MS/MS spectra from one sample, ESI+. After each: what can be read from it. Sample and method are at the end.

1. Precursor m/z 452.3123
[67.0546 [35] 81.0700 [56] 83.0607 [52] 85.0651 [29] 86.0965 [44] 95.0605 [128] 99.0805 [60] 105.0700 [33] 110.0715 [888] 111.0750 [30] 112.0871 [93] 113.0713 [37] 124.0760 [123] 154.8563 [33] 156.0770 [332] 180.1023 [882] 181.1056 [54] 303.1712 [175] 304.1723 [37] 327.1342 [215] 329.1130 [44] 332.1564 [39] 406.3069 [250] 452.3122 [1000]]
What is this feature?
Ion C24H42N3O5+, likely [M+H]+ of C24H41N3O5; structure open. Retention 3.5 min.
Fragment ions: 81.0700 C6H9+; 83.0607 C4H7N2+; 86.0965 C5H12N+; 95.0605 C5H7N2+; 99.0805 C6H11O+; 110.0715 C5H8N3+; 112.0871 C5H10N3+; 113.0713 C5H9N2O+; 124.0760 C7H10NO+; 156.0770 C6H10N3O2+; 180.1023 C10H14NO2+; 406.3069 C23H40N3O3+ (CH2O2 lost); 452.3122 precursor
Ranked candidates for C24H41N3O5 [M+H]+: O=C(O)CCCCCCCCCCCCCCCCC(=O)NC(Cc1cnc[nH]1)C(=O)O (in silico) (12%); O=C(CCCCCCCC1OC1CCCCCCCCO)NC(Cc1cnc[nH]1)C(=O)O (in silico) (7%); other (81%)

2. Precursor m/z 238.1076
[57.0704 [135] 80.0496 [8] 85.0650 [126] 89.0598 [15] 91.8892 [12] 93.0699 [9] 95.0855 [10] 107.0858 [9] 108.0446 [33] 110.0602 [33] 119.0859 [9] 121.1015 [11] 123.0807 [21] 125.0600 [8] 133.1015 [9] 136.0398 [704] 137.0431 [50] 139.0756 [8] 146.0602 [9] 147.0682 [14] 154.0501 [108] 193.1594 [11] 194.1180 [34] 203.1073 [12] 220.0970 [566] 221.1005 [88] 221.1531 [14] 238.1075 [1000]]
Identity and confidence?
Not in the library, but it fragments like N-Acetyl Mesalazine (CC(=O)Nc1ccc(O)c(C(=O)O)c1) offset by +42.0470 = +C3H6. Likely C12H15NO4, observed as [M+H]+. Treat the relationship as a lead only. Retention 3.4 min.
Fragment ions: 108.0446 C6H6NO+; 136.0398 C7H6NO2+; 154.0501 C7H8NO3+ (C5H8O lost); 194.1180 C11H16NO2+ (CO2 lost); 220.0970 C12H14NO3+ (H2O lost); 238.1075 precursor

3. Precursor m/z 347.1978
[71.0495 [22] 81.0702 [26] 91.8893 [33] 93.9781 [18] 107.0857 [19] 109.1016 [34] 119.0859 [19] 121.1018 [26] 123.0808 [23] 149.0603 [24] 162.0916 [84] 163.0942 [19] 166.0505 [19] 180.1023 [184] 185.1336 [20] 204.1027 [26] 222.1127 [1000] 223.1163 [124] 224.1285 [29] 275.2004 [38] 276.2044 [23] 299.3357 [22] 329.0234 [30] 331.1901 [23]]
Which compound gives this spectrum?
Unassigned. Retention 3.5 min.

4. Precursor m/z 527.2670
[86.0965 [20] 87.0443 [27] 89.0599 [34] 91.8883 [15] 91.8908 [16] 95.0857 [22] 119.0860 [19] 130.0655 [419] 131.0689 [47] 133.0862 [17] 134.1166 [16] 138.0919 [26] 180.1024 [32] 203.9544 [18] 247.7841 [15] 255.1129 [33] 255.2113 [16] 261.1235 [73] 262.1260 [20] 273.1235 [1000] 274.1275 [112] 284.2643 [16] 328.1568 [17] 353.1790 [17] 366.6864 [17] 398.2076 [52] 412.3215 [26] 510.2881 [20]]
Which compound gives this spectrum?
Unassigned. Retention 3.4 min.

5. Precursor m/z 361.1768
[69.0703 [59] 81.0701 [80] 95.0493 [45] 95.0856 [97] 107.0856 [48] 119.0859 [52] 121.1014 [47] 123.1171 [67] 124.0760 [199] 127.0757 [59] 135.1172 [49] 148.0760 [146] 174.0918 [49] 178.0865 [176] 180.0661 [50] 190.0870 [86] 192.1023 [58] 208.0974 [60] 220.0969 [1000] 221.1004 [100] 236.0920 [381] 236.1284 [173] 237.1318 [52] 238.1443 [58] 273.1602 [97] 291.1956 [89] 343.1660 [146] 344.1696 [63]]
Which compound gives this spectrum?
Composition C19H25N2O5+; not identified further. Retention 3.4 min.
Fragment ions: 69.0703 C5H9+; 81.0701 C6H9+; 95.0493 C6H7O+; 95.0856 C7H11+; 107.0856 C8H11+; 119.0859 C9H11+; 121.1014 C9H13+; 123.1171 C9H15+; 124.0760 C7H10NO+; 127.0757 C7H11O2+; 135.1172 C10H15+; 148.0760 C9H10NO+; 174.0918 C11H12NO+; 178.0865 C10H12NO2+; 180.0661 C9H10NO3+; 190.0870 C11H12NO2+; 192.1023 C11H14NO2+; 208.0974 C11H14NO3+; 220.0969 C12H14NO3+; 236.0920 C12H14NO4+; 236.1284 C13H18NO3+; 238.1443 C13H20NO3+; 273.1602 C16H21N2O2+ (C3H4O3 lost); 343.1660 C19H23N2O4+ (H2O lost)

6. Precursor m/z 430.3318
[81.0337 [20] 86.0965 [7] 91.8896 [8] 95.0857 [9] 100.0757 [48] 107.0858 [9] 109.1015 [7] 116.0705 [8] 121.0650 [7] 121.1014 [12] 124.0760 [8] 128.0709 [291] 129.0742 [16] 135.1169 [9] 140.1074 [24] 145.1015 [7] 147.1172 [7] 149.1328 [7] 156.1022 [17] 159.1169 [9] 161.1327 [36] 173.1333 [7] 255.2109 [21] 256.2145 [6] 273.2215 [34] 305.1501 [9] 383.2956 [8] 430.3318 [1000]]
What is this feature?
Ion C27H44NO3+, likely [M+H]+ of C27H43NO3; structure open. Retention 3.4 min.
Fragment ions: 81.0337 C5H5O+; 100.0757 C5H10NO+; 121.1014 C9H13+; 128.0709 C6H10NO2+; 140.1074 C8H14NO+; 156.1022 C8H14NO2+; 161.1327 C12H17+; 255.2109 C19H27+; 273.2215 C19H29O+; 430.3318 precursor

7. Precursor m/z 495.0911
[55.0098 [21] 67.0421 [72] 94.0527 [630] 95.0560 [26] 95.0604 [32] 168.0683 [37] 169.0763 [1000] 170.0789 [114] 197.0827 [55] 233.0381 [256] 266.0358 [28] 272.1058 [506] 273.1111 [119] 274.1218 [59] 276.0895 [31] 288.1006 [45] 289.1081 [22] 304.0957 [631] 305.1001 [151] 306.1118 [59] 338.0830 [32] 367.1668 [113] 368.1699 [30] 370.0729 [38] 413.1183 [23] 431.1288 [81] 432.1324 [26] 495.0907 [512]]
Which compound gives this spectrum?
No confident match or formula. Retention 3.5 min.

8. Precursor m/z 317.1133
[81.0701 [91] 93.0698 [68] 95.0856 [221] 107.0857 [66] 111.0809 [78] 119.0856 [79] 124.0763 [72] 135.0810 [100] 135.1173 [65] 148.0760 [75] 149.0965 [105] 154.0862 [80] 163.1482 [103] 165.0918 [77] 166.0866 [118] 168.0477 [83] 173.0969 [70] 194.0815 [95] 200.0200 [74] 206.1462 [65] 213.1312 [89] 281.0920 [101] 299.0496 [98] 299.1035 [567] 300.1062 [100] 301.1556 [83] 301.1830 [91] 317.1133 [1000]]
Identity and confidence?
Ion C16H17N2O5+; neutral C16H16N2O5, RDBE 10; structure open. Retention 3.5 min.
Fragment ions: 81.0701 C6H9+; 93.0698 C7H9+; 95.0856 C7H11+; 107.0857 C8H11+; 111.0809 C7H11O+; 119.0856 C9H11+; 124.0763 C7H10NO+; 135.0810 C9H11O+; 148.0760 C9H10NO+; 149.0965 C10H13O+; 154.0862 C8H12NO2+; 165.0918 C10H13O2+; 166.0866 C9H12NO2+; 173.0969 C12H13O+; 194.0815 C10H12NO3+; 281.0920 C16H13N2O3+ (2 H2O lost); 299.1035 C16H15N2O4+ (H2O lost); 317.1133 precursor

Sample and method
Organism or sample type: Homo sapiens
Instrument: Q Exactive
Preparation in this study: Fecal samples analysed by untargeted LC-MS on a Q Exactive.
Clinical group: inflammatory bowel disease
Material: feces
Dataset: IBD Stool Samples Metabolomics
Repository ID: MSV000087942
